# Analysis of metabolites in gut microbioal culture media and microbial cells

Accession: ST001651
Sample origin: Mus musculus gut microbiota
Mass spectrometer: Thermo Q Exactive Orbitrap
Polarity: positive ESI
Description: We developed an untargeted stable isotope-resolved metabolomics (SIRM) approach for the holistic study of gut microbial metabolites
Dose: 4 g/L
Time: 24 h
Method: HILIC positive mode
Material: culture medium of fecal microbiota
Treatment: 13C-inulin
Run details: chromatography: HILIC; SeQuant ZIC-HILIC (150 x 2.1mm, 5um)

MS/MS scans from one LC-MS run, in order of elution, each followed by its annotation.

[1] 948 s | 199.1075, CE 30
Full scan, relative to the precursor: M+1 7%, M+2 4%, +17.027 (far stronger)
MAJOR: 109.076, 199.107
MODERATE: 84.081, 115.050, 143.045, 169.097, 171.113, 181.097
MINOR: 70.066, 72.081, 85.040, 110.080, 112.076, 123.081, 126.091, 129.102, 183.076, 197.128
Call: Composition C9H15N2O3+; not identified further. (p = 0.98).
Peaks:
199.107 C9H15N2O3+ precursor
183.076 C8H11N2O3+
181.097 C9H13N2O2+
171.113 C8H15N2O2+
169.097 C8H13N2O2+
143.045 C5H7N2O3+
129.102 C6H13N2O+
126.091 C7H12NO+
123.081 C8H11O+
115.050 C4H7N2O2+
112.076 C6H10NO+
109.076 C6H9N2+
85.040 C3H5N2O+
84.081 C5H10N+
72.081 C4H10N+
70.066 C4H8N+

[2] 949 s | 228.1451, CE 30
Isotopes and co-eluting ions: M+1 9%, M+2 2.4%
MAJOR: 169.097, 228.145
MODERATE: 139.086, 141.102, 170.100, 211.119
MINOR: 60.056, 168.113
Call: C9H18N5O2+; most likely C9H17N5O2 as [M+H]+. No structure assigned. Likely class: Carboxylic acids and derivatives. (p = 0.98).
Peaks:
228.145 C9H18N5O2+ precursor
211.119 C9H15N4O2+
169.097 C8H13N2O2+
168.113 C8H14N3O+
141.102 C7H13N2O+
139.086 C7H11N2O+

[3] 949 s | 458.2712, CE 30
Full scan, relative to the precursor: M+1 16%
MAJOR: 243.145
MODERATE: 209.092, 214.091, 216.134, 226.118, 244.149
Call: Not annotated.

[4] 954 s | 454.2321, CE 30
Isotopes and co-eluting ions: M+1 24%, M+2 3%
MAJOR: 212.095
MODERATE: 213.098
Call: No annotation.

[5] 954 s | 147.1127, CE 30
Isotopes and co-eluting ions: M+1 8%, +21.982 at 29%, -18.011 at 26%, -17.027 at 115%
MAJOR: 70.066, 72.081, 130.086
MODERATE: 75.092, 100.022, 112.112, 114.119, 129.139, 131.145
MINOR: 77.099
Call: Composition C6H15N2O2+; not identified further. (p = 1.00).
Peaks:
130.086 C6H12NO2+
75.092 C3H11N2+
72.081 C4H10N+
70.066 C4H8N+

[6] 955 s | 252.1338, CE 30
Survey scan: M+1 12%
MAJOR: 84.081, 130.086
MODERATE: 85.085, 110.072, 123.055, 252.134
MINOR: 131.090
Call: Best formula C12H17N3O3 as [M+H]+; not identified further.
Peaks:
252.134 C12H18N3O3+ precursor
130.086 C6H12NO2+
123.055 C6H7N2O+
110.072 C5H8N3+
84.081 C5H10N+

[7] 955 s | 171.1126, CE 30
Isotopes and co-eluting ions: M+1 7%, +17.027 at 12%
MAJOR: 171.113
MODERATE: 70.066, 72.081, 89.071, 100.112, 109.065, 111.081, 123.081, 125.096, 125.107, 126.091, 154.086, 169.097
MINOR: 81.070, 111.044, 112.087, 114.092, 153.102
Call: Composition C8H15N2O2+; not identified further. (p = 0.99).
Peaks:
171.113 C8H15N2O2+ precursor
154.086 C8H12NO2+
153.102 C8H13N2O+
126.091 C7H12NO+
125.107 C7H13N2+
114.092 C6H12NO+
111.081 C7H11O+
111.044 C6H7O2+
109.065 C7H9O+
100.112 C6H14N+
89.071 C3H9N2O+
81.070 C6H9+
72.081 C4H10N+
70.066 C4H8N+

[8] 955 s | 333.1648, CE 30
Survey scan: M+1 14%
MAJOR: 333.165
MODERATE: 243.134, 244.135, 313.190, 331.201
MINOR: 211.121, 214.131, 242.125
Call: No annotation.

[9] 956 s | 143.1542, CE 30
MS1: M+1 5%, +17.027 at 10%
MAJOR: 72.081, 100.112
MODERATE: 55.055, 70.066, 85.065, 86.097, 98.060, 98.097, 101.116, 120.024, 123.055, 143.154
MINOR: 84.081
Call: Composition C8H19N2+; not identified further. (p = 0.99).
Peaks:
143.154 C8H19N2+ precursor
100.112 C6H14N+
98.097 C6H12N+
86.097 C5H12N+
84.081 C5H10N+
72.081 C4H10N+
70.066 C4H8N+
55.055 C4H7+

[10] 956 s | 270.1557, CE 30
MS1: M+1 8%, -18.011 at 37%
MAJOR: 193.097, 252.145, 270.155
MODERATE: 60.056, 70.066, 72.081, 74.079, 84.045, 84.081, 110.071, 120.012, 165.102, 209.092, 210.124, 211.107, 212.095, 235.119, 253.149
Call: Ion formula probably C11H20N5O3+. (p = 0.56).
Peaks:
270.155 C11H20N5O3+ precursor
252.145 C11H18N5O2+
235.119 C11H15N4O2+
211.107 C10H15N2O3+
210.124 C10H16N3O2+
209.092 C10H13N2O3+
193.097 C10H13N2O2+
165.102 C9H13N2O+
110.071 C5H8N3+
84.081 C5H10N+
84.045 C4H6NO+
72.081 C4H10N+
70.066 C4H8N+
Chance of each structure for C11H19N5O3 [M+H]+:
12% N=C(N)NCCCC1NC(=O)C2(O)CCCN2C1=O (in silico)
88% something else

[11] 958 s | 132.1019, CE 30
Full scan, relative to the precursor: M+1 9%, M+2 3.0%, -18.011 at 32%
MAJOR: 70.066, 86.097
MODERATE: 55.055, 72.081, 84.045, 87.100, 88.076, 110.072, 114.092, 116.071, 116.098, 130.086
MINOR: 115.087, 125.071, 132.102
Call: C6H14NO2+; most likely C6H13NO2 as [M+H]+. No structure assigned. (p = 1.00).
Peaks:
132.102 C6H14NO2+ precursor
116.071 C5H10NO2+
114.092 C6H12NO+
88.076 C4H10NO+
86.097 C5H12N+
84.045 C4H6NO+
72.081 C4H10N+
70.066 C4H8N+
55.055 C4H7+
Chance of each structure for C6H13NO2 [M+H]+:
16% Leucine, CC(C)CC(N)C(=O)O
7% Isoleucine, CCC(C)C(N)C(=O)O
5% N-Methylvaline, CNC(C(=O)O)C(C)C
72% something else

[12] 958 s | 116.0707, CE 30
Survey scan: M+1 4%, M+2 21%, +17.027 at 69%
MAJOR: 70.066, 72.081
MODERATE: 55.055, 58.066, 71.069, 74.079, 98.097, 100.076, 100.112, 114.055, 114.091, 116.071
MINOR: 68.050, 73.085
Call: C5H10NO2+; most likely C5H9NO2 as [M+H]+. No structure assigned. Likely class: Carboxylic acids and derivatives. (p = 0.93).
Peaks:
116.071 C5H10NO2+ precursor
72.081 C4H10N+
70.066 C4H8N+
68.050 C4H6N+
58.066 C3H8N+
55.055 C4H7+
Chance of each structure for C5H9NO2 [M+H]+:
16% Proline, O=C(O)C1CCCN1
4% 2-imino-3-methylbutanoic acid, CC(C)C(=N)C(=O)O
3% 2-(prop-1-enylamino)acetic acid, CC=CNCC(=O)O
77% something else

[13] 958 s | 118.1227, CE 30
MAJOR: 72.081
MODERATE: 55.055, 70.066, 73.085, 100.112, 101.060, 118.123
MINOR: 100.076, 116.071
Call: C6H16NO+; most likely C6H15NO as [M+H]+. No structure assigned. Likely class: Organonitrogen compounds. (p = 0.94).
Peaks:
118.123 C6H16NO+ precursor
100.112 C6H14N+
72.081 C4H10N+
70.066 C4H8N+
55.055 C4H7+
Chance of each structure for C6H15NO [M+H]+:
29% N,N-Diethylethanolamine, CCN(CC)CCO
71% something else

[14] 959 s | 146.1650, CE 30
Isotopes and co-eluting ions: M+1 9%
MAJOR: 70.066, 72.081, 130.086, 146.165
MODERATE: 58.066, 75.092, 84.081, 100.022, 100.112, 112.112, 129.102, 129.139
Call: C7H20N3+; most likely C7H19N3 as [M+H]+. No structure assigned. Likely class: Organonitrogen compounds. (p = 0.97).
Peaks:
146.165 C7H20N3+ precursor
129.139 C7H17N2+
100.112 C6H14N+
75.092 C3H11N2+
72.081 C4H10N+
70.066 C4H8N+
58.066 C3H8N+
Chance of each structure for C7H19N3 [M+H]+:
43% spermidine, NCCCCNCCCN
57% something else

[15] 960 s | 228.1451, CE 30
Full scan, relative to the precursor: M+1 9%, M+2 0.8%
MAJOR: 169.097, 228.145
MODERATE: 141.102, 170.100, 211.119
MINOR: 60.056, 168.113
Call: C9H18N5O2+; most likely C9H17N5O2 as [M+H]+. No structure assigned. (p = 0.99).
Peaks:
228.145 C9H18N5O2+ precursor
211.119 C9H15N4O2+
169.097 C8H13N2O2+
168.113 C8H14N3O+
141.102 C7H13N2O+
Chance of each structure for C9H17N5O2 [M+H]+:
15% CC1NC(=O)C(CCCNC(=N)N)NC1=O (in silico)
3% CCN1C(=O)NC(=O)C1CCCN=C(N)N
82% something else

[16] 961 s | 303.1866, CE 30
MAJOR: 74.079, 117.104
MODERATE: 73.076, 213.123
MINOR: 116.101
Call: Unknown.

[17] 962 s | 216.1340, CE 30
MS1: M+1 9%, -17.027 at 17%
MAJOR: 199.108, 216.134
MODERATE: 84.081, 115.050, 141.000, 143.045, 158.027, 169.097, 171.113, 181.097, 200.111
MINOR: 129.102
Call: Composition C9H18N3O3+; not identified further. Likely class: Carboxylic acids and derivatives. (p = 0.99).
Peaks:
216.134 C9H18N3O3+ precursor
199.108 C9H15N2O3+
181.097 C9H13N2O2+
171.113 C8H15N2O2+
169.097 C8H13N2O2+
143.045 C5H7N2O3+
129.102 C6H13N2O+
115.050 C4H7N2O2+
84.081 C5H10N+

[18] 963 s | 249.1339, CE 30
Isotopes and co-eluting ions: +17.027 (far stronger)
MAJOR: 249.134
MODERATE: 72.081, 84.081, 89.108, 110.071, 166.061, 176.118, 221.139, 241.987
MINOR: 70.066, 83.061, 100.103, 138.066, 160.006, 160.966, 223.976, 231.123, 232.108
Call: Composition C12H17N4O2+; not identified further. (p = 0.96).
Peaks:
249.134 C12H17N4O2+ precursor
232.108 C12H14N3O2+
231.123 C12H15N4O+
176.118 C10H14N3+
166.061 C7H8N3O2+
138.066 C6H8N3O+
110.071 C5H8N3+
89.108 C4H13N2+
84.081 C5H10N+
83.061 C4H7N2+
72.081 C4H10N+
70.066 C4H8N+

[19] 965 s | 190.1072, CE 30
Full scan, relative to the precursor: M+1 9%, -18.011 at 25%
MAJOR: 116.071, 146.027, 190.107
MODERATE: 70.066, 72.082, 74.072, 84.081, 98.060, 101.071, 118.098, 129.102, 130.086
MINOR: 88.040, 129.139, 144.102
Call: Composition C8H16NO4+; not identified further. Likely class: Carboxylic acids and derivatives. (p = 1.00).
Peaks:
190.107 C8H16NO4+ precursor
144.102 C7H14NO2+
130.086 C6H12NO2+
116.071 C5H10NO2+
98.060 C5H8NO+
88.040 C3H6NO2+
84.081 C5H10N+
72.082 C4H10N+
70.066 C4H8N+

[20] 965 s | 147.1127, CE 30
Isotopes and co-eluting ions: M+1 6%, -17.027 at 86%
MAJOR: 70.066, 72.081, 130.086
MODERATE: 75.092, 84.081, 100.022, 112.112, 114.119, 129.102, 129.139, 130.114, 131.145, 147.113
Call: Composition C6H15N2O2+; not identified further. (p = 1.00).
Peaks:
147.113 C6H15N2O2+ precursor
130.086 C6H12NO2+
129.102 C6H13N2O+
84.081 C5H10N+
75.092 C3H11N2+
72.081 C4H10N+
70.066 C4H8N+

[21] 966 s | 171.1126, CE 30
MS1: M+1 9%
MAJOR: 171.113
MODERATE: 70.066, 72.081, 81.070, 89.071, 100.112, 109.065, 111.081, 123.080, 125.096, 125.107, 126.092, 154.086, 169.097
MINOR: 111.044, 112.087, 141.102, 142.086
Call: Composition C8H15N2O2+; not identified further. (p = 0.99).
Peaks:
171.113 C8H15N2O2+ precursor
154.086 C8H12NO2+
142.086 C7H12NO2+
141.102 C7H13N2O+
126.092 C7H12NO+
125.107 C7H13N2+
111.081 C7H11O+
111.044 C6H7O2+
109.065 C7H9O+
100.112 C6H14N+
89.071 C3H9N2O+
81.070 C6H9+
72.081 C4H10N+
70.066 C4H8N+

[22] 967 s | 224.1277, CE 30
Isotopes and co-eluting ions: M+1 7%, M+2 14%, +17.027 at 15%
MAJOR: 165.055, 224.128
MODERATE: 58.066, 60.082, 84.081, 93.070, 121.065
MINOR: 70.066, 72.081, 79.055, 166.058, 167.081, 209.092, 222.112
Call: Composition C12H18NO3+; not identified further. (p = 0.99).
Peaks:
224.128 C12H18NO3+ precursor
165.055 C9H9O3+
121.065 C8H9O+
93.070 C7H9+
84.081 C5H10N+
79.055 C6H7+
72.081 C4H10N+
70.066 C4H8N+
60.082 C3H10N+
58.066 C3H8N+

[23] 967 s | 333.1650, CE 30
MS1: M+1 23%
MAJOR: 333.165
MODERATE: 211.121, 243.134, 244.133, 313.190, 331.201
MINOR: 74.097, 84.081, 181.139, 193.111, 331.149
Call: Unassigned.

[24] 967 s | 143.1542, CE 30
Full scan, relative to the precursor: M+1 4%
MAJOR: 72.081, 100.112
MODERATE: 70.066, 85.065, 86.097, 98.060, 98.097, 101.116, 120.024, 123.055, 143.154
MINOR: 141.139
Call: Composition C8H19N2+; not identified further. (p = 0.99).
Peaks:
143.154 C8H19N2+ precursor
100.112 C6H14N+
98.097 C6H12N+
86.097 C5H12N+
72.081 C4H10N+
70.066 C4H8N+

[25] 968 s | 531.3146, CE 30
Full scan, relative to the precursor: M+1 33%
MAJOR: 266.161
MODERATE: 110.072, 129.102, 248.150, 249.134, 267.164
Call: Composition C24H39N10O4+; not identified further. Likely class: Carboxylic acids and derivatives. This ion alone may not settle the call. (p = 0.92).
Peaks:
266.161 C12H20N5O2+
249.134 C12H17N4O2+
248.150 C12H18N5O+
129.102 C6H13N2O+
110.072 C5H8N3+

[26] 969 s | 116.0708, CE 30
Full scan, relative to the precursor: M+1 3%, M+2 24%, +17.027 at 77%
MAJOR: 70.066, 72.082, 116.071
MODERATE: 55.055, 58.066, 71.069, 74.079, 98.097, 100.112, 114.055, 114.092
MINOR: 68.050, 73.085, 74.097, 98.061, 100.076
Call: C5H10NO2+; most likely C5H9NO2 as [M+H]+. No structure assigned. (p = 0.95).
Peaks:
116.071 C5H10NO2+ precursor
98.061 C5H8NO+
72.082 C4H10N+
70.066 C4H8N+
68.050 C4H6N+
58.066 C3H8N+
55.055 C4H7+
Chance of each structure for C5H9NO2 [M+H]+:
6% Proline, O=C(O)C1CCCN1
4% 2-(prop-1-enylamino)acetic acid, CC=CNCC(=O)O
90% something else

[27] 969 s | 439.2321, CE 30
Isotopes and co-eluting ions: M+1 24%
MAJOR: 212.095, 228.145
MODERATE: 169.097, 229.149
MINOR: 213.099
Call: Unassigned.

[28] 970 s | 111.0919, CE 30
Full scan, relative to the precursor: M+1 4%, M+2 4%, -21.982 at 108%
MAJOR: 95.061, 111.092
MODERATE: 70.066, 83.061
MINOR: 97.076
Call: Composition C6H11N2+; not identified further. (p = 1.00).
Peaks:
111.092 C6H11N2+ precursor
97.076 C5H9N2+
95.061 C5H7N2+
83.061 C4H7N2+
70.066 C4H8N+

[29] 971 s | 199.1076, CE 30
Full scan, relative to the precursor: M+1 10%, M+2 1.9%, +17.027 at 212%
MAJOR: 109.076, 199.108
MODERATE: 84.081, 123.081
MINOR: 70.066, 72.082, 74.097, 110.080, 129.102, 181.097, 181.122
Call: Composition C9H15N2O3+; not identified further. (p = 0.99).
Peaks:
199.108 C9H15N2O3+ precursor
181.097 C9H13N2O2+
129.102 C6H13N2O+
123.081 C8H11O+
109.076 C6H9N2+
84.081 C5H10N+
74.097 C4H12N+
72.082 C4H10N+
70.066 C4H8N+
